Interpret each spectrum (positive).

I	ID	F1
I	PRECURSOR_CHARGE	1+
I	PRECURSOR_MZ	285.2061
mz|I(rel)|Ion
85.0649|12|C5H9O+
95.0856|10|C7H11+ loss of C9H18O4
107.0856|8|C8H11+ loss of C8H18O4
119.0855|10|C9H11+ loss of C7H18O4
123.0805|8|C8H11O+ loss of C8H18O3
133.1013|11|C10H13+ loss of C6H16O4
137.0962|23|C9H13O+ loss of C7H16O3
141.0912|11|C8H13O2+ loss of C8H16O2
175.1483|22|C13H19+ loss of C3H10O4
189.1639|13|C14H21+ loss of C2H8O4
193.1589|13|C13H21O+ loss of C3H8O3
203.1434|7|C14H19O+ loss of C2H10O3
207.1745|19|C14H23O+ loss of C2H6O3
221.1538|25|C14H21O2+ loss of C2H8O2
225.1849|8|C14H25O2+ loss of C2H4O2
235.1696|56|C15H23O2+ loss of CH6O2
253.1801|100|C15H25O3+ loss of CH4O
267.1957|13|C16H27O3+ loss of H2O
Call: Ion C16H29O4+, likely [M+H]+ of C16H28O4; structure open. Estimated probability 0.86. RT 19.8 min.

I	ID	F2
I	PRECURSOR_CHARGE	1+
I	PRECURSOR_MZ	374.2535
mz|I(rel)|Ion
57.0703|2|
95.0857|2|
183.1381|25|C11H19O2+ loss of C8H17NO4
195.1021|3|
227.1277|3|
237.1854|8|C15H25O2+ loss of C4H11NO4
247.1695|6|C16H23O2+ loss of C3H13NO4
261.1855|2|
265.1800|51|C16H25O3+ loss of C3H11NO3
275.1642|9|C17H23O3+ loss of C2H13NO3
289.2169|2|
293.1747|100|C17H25O4+ loss of C2H11NO2
307.1909|8|C18H27O4+ loss of CH9NO2
311.1847|3|
325.2014|5|C18H29O5+ loss of CH7NO
Call: Ion C19H36NO6+, likely [M+NH4]+ of C19H32O6; structure open. Estimated probability 0.99. RT 19.8 min.
Chance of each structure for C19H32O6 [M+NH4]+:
- CCCCCCCCCCC(C(=O)OC)C1(C(=O)OC)CCC(=O)O1, p=0.11
- dimethyl 6,12-dioxoheptadecanedioate, COC(=O)CCCCC(=O)CCCCCC(=O)CCCCC(=O)OC, p=0.07
- not listed, p=0.82

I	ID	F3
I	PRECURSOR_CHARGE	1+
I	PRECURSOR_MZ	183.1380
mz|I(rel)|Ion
57.0702|2|
71.0493|11|C4H7O+ loss of C7H12O
81.0700|8|C6H9+ loss of C5H10O2
85.1012|9|C6H13+ loss of C5H6O2
95.0856|10|C7H11+ loss of C4H8O2
105.0336|9|
109.1013|3|
113.0962|12|C7H13O+ loss of C4H6O
123.0805|2|
123.1169|4|
137.1326|2|
155.1432|100|C10H19O+ loss of CO
183.1381|4|C11H19O2+ precursor
Call: Composition C11H19O2+; not identified further. Possibly formed in the source. Estimated probability 1.00. RT 19.8 min.

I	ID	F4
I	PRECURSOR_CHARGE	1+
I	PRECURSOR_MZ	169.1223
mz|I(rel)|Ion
67.0544|12|C5H7+ loss of C5H10O2
69.0700|14|C5H9+ loss of C5H8O2
71.0492|9|C4H7O+ loss of C6H10O
81.0699|45|C6H9+ loss of C4H8O2
93.0700|27|C7H9+ loss of C3H8O2
95.0492|10|C6H7O+ loss of C4H10O
95.0856|37|C7H11+ loss of C3H6O2
107.0856|100|C8H11+ loss of C2H6O2
109.0649|43|C7H9O+ loss of C3H8O
109.1013|46|C8H13+ loss of C2H4O2
123.0804|19|C8H11O+ loss of C2H6O
123.1168|62|C9H15+ loss of CH2O2
133.1012|26|C10H13+ loss of 2 H2O
141.1275|11|C9H17O+ loss of CO
151.0756|9|
151.1118|56|C10H15O+ loss of H2O
151.1483|12|
169.1224|30|C10H17O2+ precursor
Call: Composition C10H17O2+; not identified further. Estimated probability 1.00. RT 19.9 min.

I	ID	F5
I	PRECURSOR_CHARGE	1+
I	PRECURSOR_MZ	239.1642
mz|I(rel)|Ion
81.0699|38|C6H9+ loss of C8H14O3
95.0856|54|C7H11+ loss of C7H12O3
109.1013|45|C8H13+ loss of C6H10O3
119.0857|64|C9H11+ loss of C5H12O3
121.1012|34|C9H13+ loss of C5H10O3
123.0805|32|C8H11O+ loss of C6H12O2
123.1169|32|C9H15+ loss of C5H8O3
133.1013|41|C10H13+ loss of C4H10O3
147.1170|41|C11H15+ loss of C3H8O3
151.1120|39|C10H15O+ loss of C4H8O2
161.1325|94|C12H17+ loss of C2H6O3
175.1482|65|C13H19+ loss of CH2O2 + H2O
179.1432|47|C12H19O+ loss of C2H4O2
189.1275|33|C13H17O+ loss of CH6O2
201.1273|36|
207.1381|81|C13H19O2+ loss of CH4O
221.1538|52|C14H21O2+ loss of H2O
239.1633|100|C14H23O3+ precursor
Call: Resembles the [M+H]+ spectrum of Methyl jasmonate (CCC=CCC1C(=O)CCC1CC(=O)OC, m/z 225.1485); the precursor differs by +CH2. Formula C14H22O3, [M+H]+. Treat the relationship as a lead only. RT 19.9 min.

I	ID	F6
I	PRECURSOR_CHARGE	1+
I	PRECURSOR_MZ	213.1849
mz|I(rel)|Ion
55.0546|21|C4H7+ loss of C9H18O2
69.0700|42|C5H9+ loss of C8H16O2
81.0700|26|C6H9+ loss of C7H16O2
83.0856|100|C6H11+ loss of C7H14O2
95.0855|26|C7H11+ loss of C6H14O2
97.1013|63|C7H13+ loss of C6H12O2
107.0857|34|C8H11+ loss of C5H14O2
111.0805|39|C7H11O+ loss of C6H14O
121.1013|43|
125.0962|34|C8H13O+ loss of C5H12O
129.0910|31|C7H13O2+ loss of C6H12
135.1169|40|C10H15+ loss of C3H10O2
139.1118|29|C9H15O+ loss of C4H10O
163.1483|43|C12H19+ loss of CH6O2
177.1640|51|C13H21+ loss of 2 H2O
181.1590|26|C12H21O+ loss of CH4O
195.1745|55|C13H23O+ loss of H2O
213.1851|31|C13H25O2+ precursor
Call: Ion C13H25O2+, likely [M+H]+ of C13H24O2; structure open. Estimated probability 0.80. RT 19.8 min.

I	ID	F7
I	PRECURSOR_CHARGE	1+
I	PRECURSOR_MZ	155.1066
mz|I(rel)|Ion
55.0545|5|C4H7+ loss of C5H8O2
57.0702|17|C4H9+ loss of C5H6O2
67.0544|32|C5H7+ loss of C4H8O2
69.0700|15|C5H9+ loss of C4H6O2
71.0492|97|C4H7O+ loss of C5H8O
81.0699|54|C6H9+ loss of C3H6O2
85.0649|11|C5H9O+ loss of C4H6O
85.1012|78|C6H13+ loss of C3H2O2
93.0699|9|C7H9+ loss of C2H6O2
95.0492|6|C6H7O+ loss of C3H8O
95.0856|100|C7H11+ loss of C2H4O2
109.0648|8|C7H9O+ loss of C2H6O
109.1012|77|C8H13+ loss of CH2O2
113.0961|83|C7H13O+ loss of C2H2O
119.0856|10|C9H11+ loss of 2 H2O
137.0962|25|C9H13O+ loss of H2O
137.1326|13|
155.1068|19|C9H15O2+ precursor
Call: Composition C9H15O2+; not identified further. Estimated probability 1.00. RT 19.8 min.

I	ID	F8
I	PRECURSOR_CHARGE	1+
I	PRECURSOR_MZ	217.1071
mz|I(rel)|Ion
69.0700|22|C5H9+ loss of C5H8O5
81.0700|15|C6H9+ loss of C4H8O5
93.0700|10|C7H9+ loss of C3H8O5
97.1013|33|C7H13+ loss of C3H4O5
107.0856|13|C8H11+ loss of C2H6O5
111.0442|10|C6H7O2+ loss of C4H10O3
111.1169|25|C8H15+ loss of C2H2O5
121.1013|61|C9H13+ loss of CH4O5
125.0962|35|C8H13O+ loss of C2H4O4
131.0856|9|
135.0805|10|C9H11O+ loss of CH6O4
139.1119|100|C9H15O+ loss of CH2O4
149.0963|22|
155.0704|22|C8H11O3+ loss of C2H6O2
171.1380|9|
173.0810|28|C8H13O4+ loss of C2H4O
203.1279|41|
217.1072|27|C10H17O5+ precursor
Call: Composition C10H17O5+; not identified further. Estimated probability 0.97. RT 19.8 min.

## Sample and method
Source given for the study: environmental samples
This injection: material: algae extract 5% in marine DOM; extract: PPL solid-phase extraction; method: laboratory 24
Project: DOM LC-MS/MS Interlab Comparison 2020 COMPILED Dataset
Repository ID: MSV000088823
